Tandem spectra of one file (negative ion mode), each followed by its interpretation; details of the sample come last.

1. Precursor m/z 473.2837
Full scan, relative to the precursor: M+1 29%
205.1599,4 C14H21O-
267.1155,1
351.9929,1
457.2562,1
458.2589,1
473.2836,100 C28H42O4P- precursor
What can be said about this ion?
Ion C28H42O4P-, likely [M-H]- of C28H43O4P; structure open. (p = 0.97). RT 3.0 min.
Ranked candidates for C28H43O4P [M-H]-: bis(3,5-ditert-butyl-4-hydroxyphenyl)phosphinic acid, CC(C)(C)c1cc(P(=O)(O)c2cc(C(C)(C)C)c(O)c(C(C)(C)C)c2)cc(C(C)(C)C)c1O, p=0.12; bis(2,4-ditert-butylphenyl) hydrogen phosphate, CC(C)(C)c1ccc(OP(=O)(O)Oc2ccc(C(C)(C)C)cc2C(C)(C)C)c(C(C)(C)C)c1, p=0.07; bis(3,5-ditert-butylphenyl) hydrogen phosphate, CC(C)(C)c1cc(OP(=O)(O)Oc2cc(C(C)(C)C)cc(C(C)(C)C)c2)cc(C(C)(C)C)c1, p=0.03; none of these, p=0.78

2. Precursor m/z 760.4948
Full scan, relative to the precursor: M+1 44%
59.0129,8
61.9873,5
78.9579,12
168.0430,8 C4H11NO4P-
177.1647,3
224.0694,7 C7H15NO5P-
231.2124,9 C17H27-
234.9793,2
275.2024,99 C18H27O2-
277.2177,100 C18H29O2-
358.7898,2
387.8196,2
502.2998,3
Best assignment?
Ion C43H71NO8P-, likely [M-H]- of C43H72NO8P; structure open. Likely class: Glycerophospholipids. (p = 0.96). RT 7.5 min.
Ranked candidates for C43H72NO8P [M-H]-: CCC=CCC=CCC=CCC=CCCCCC(=O)OC(COC(=O)CCCCCCCC=CCC=CCC=CCC)COP(=O)(O)OCCN(C)C, p=0.30; none of these, p=0.70

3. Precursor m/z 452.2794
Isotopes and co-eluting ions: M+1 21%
78.9583,5
125.8724,12
126.8802,7
140.0110,3
141.8672,3
157.8623,3
196.0379,10 C5H11NO5P-
218.9422,2
255.2332,100 C16H31O2-
379.0907,22
452.2768,7 C21H43NO7P- precursor
What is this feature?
LPE 16:0, C21H44NO7P, [M-H]-; lysophosphatidylethanolamine by its class-specific fragments. Branching and the place of the chain on the backbone are not determined. RT 3.6 min.

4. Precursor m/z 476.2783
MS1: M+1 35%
78.9582,3
125.8726,8
126.8803,5
141.8668,2
162.8386,5
196.0398,5 C5H11NO5P-
215.7852,22
215.8108,5
279.2333,100 C18H31O2-
311.8109,2
403.0911,13
What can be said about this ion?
lysophosphatidylethanolamine; LPE 18:2; C23H44NO7P; [M-H]-. RT 2.8 min.

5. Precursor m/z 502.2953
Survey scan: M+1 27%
78.9579,5
219.1283,3
224.0686,4
242.0802,3
277.2179,100 C18H29O2-
Best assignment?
Ion C25H45NO7P-, likely [M-H]- of C25H46NO7P; structure open. Likely class: Glycerophospholipids. (p = 0.99). RT 2.1 min.
Ranked candidates for C25H46NO7P [M-H]-: CCC=CCC=CCC=CCCCCCCCC(=O)OCC(O)COP(=O)(O)OCCN(C)C, p=0.43; none of these, p=0.57

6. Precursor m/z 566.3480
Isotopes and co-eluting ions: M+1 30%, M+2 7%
127.8695,6
168.0427,2
224.0696,5 C7H15NO5P-
242.0803,3
281.2491,100 C18H33O2-
455.1028,6
457.1040,3
506.3253,15
What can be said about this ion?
Level 3: LPC 18:1 | C26H52NO7P | [M+HCOO]-. The chain is known only by its carbons and double bonds. RT 3.4 min.

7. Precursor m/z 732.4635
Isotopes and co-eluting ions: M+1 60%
59.0131,14
60.9220,23
60.9250,19
65.0580,14
196.0383,15 C5H11NO5P-
275.2026,81 C18H27O2-
277.2168,100
291.7711,15
336.2128,13
701.6462,18
Best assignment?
Level 3: PE 18:3_18:4 | C41H68NO8P | [M-H]-. RT 7.7 min.

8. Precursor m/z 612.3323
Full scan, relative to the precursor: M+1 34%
59.0127,16
72.0621,7
78.9579,9
123.1664,7
132.8252,7
137.8453,9
152.9960,7 C3H6O5P-
158.1198,6 C8H16NO2-
168.0434,9 C4H11NO4P-
224.0690,13 C11H12O5-•
236.2314,7
242.0791,10
283.2429,35
301.7040,12
327.2327,100 C15H36O5P-
533.0148,8
552.3102,9 C29H47NO7P-
Best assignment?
LPC 22:6, C30H50NO7P, [M+HCOO]-; lysophosphatidylcholine by its class-specific fragments. RT 2.2 min.

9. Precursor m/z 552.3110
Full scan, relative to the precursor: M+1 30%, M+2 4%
54.0152,4
59.0127,22
78.9579,24
152.9954,5
166.9121,5
168.0432,17 C4H11NO4P-
224.0689,19
229.1975,11 C17H25-
242.0797,19
283.2434,58 C21H31-
301.6952,5
327.2333,100 C22H31O2-
327.2764,6
510.4370,4
What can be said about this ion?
Ion C29H47NO7P-, likely [M-H]- of C29H48NO7P; structure open. Likely class: Glycerophospholipids. (p = 0.97). RT 2.2 min.
Ranked candidates for C29H48NO7P [M-H]-: CCC=CCC=CCC=CCC=CCC=CCC=CCCC(=O)OCC(O)COP(=O)(O)OCCN(C)C (in silico), p=0.13; none of these, p=0.87

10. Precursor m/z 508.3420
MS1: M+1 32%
78.9580,6
168.0426,3
215.2310,6
224.0696,10 C7H15NO5P-
283.2648,100 C18H35O2-
508.3400,6 C25H51NO7P- precursor
Which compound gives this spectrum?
Ion C25H51NO7P-, likely [M-H]- of C25H52NO7P; structure open. Likely class: Glycerophospholipids. (p = 0.99). RT 4.7 min.
Ranked candidates for C25H52NO7P [M-H]-: CCCCCCCCCCCCCCCCCC(=O)OCC(O)COP(=O)(O)OCCN(C)C, p=0.47; none of these, p=0.53

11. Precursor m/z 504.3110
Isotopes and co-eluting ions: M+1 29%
78.9581,3
168.0425,2
215.7793,3
215.8058,4
224.0693,3
242.0800,2
279.2334,100 C18H31O2-
504.3079,2 C25H47NO7P- precursor
What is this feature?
Ion C25H47NO7P-, likely [M-H]- of C25H48NO7P; structure open. Likely class: Glycerophospholipids. (p = 0.99). RT 2.5 min.
Ranked candidates for C25H48NO7P [M-H]-: CCCCCC=CCC=CCCCCCCCC(=O)OCC(O)COP(=O)(O)OCCN(C)C (in silico), p=0.13; CCCCCC=CCC=CCCCCCCCC(=O)OC(CO)COP(=O)(O)OCCN(C)C, p=0.13; none of these, p=0.74

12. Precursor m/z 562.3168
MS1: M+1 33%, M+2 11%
60.9190,4
78.9579,3
152.9947,3
168.0426,2
224.0698,3
242.0803,4 C7H17NO6P-
277.2178,100 C18H29O2-
502.2965,6 C25H45NO7P-
Which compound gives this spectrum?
Level 3: LPC 18:3 | C26H48NO7P | [M+HCOO]-. RT 2.0 min.

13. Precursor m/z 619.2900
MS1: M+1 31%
78.9580,20
152.9949,82
215.9756,20
216.0005,100
241.0119,18 C6H10O8P-
275.7200,11
303.2328,57
619.2846,12 C29H48O12P- precursor
Which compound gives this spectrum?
Level 3: LPI 20:4 | C29H49O12P | [M-H]-. RT 2.1 min.

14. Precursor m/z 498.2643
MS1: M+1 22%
59.0129,10
78.9580,8
151.8647,6
160.8421,7
196.0381,7 C5H11NO5P-
214.0487,10 C5H13NO6P-
218.9932,20
257.2281,22 C19H29-
301.2174,100
311.1692,12
351.0150,7
What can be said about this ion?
lysophosphatidylethanolamine; LPE 20:5; C25H42NO7P; [M-H]-. RT 2.1 min.

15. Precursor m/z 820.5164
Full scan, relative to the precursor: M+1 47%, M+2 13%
59.0127,6
168.0424,12
215.1936,78
225.9057,5
275.2025,86 C18H27O2-
277.2178,100 C18H29O2-
301.7077,13
440.2099,5 C25H30NO6-
717.5045,6
760.4976,9 C43H71NO8P-
Annotation?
PC 18:3_18:4, C44H74NO8P, [M+HCOO]-; phosphatidylcholine by its class-specific fragments. RT 7.4 min.

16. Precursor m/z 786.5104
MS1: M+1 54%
59.0129,10
66.9975,3
78.9581,22
152.9953,4
168.0427,14 C8H8O4-•
218.9892,16
224.0700,10 C7H15NO5P-
257.2281,29 C19H29-
277.2175,100 C18H29O2-
277.2504,6
301.2177,97 C20H29O2-
502.2952,6 C25H45NO7P-
What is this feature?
Ion C45H73NO8P-, likely [M-H]- of C45H74NO8P; structure open. Likely class: Glycerophospholipids. (p = 0.99). RT 7.8 min.
Ranked candidates for C45H74NO8P [M-H]-: CCC=CCC=CCC=CCC=CCC=CCCCC(=O)OC(COC(=O)CCCCC=CCC=CCC=CCCCCC)COP(=O)(O)OCCN(C)C, p=0.18; CCC=CCC=CCC=CCC=CCC=CCCCC(=O)OCC(COP(=O)(O)OCCN(C)C)OC(=O)CCCCCCCC=CCC=CCC=CCC, p=0.17; none of these, p=0.65

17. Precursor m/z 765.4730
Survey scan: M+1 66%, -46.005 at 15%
60.9248,11
61.9875,6
65.9052,4
78.9581,7
102.1199,4
152.9955,9 C3H6O5P-
277.2177,100 C18H29O2-
301.7076,9
477.2289,5 C22H38O9P-
485.1363,6
701.4600,6 C41H66O7P-
What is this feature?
phosphatidylglycerol (or its isomer BMP); PG 18:3_18:3; C42H71O10P; [M-H]-. Double-bond positions are not determined. RT 7.4 min.

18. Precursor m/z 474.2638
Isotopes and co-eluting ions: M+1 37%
78.9583,3
127.8704,2
140.0118,3
160.8423,5
162.8380,5
196.0372,3
214.0495,2
239.7689,2
277.2180,100 C18H29O2-
What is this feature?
LPE 18:3, C23H42NO7P, [M-H]-; lysophosphatidylethanolamine by its class-specific fragments. RT 2.1 min.

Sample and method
Sample origin: Danio rerio
Mass spectrometer: Thermo Q Exactive HF-X Orbitrap
Material: muscle
Method: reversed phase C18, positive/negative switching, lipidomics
Genotype: tango2 mutant
Time: 4 weeks
Sample: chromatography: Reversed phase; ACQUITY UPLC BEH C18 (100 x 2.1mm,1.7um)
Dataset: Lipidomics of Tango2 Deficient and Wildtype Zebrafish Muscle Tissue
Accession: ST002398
